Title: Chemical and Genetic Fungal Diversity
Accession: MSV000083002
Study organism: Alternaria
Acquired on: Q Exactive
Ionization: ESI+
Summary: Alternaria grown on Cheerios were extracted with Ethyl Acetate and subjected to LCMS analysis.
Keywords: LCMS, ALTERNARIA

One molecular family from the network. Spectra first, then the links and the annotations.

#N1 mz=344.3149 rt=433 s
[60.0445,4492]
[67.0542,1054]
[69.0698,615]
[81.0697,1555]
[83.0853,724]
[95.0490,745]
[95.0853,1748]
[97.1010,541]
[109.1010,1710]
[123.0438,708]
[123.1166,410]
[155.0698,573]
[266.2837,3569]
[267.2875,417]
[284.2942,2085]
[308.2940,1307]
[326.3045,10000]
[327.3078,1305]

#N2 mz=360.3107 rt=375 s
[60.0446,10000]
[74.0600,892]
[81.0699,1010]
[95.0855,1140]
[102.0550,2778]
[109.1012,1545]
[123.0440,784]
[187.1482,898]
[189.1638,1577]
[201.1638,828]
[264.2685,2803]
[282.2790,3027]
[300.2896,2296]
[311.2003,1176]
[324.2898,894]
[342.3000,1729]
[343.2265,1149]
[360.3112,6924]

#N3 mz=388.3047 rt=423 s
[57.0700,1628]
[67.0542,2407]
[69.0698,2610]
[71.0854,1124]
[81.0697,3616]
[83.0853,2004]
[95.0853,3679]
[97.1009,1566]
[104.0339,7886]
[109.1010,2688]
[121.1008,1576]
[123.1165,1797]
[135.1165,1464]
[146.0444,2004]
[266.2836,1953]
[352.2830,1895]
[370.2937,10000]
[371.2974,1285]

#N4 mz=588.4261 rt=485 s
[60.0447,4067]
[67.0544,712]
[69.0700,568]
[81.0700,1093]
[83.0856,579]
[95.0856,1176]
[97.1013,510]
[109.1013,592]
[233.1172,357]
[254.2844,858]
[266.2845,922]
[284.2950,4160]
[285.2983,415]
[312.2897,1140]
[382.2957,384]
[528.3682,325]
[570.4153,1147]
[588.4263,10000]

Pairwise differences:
N3 = N1 +CO2 (43.9898)
N2 = N1 +O (15.9958)
N4 = N1 +C15H16O3 (244.1112)

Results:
N1: [M+H]+ of Cer 20:0;O2, C20H41NO3.
N3: Fragments: 370.2937 C21H40NO4+, 104.0339 C3H6NO3+. C21H42NO5+; most likely C21H41NO5 as [M+H]+. No structure assigned. Estimated probability 0.96.
N2: Fragment formulas: 342.3000 C20H40NO3+, 300.2896 C18H38NO2+, 282.2790 C18H36NO+, 264.2685 C18H34N+, 102.0550 C4H8NO2+, 60.0446 C2H6NO+. Composition C20H42NO4+; not identified further. Estimated probability 1.00.
N4: Ion formula probably C35H58NO6+.
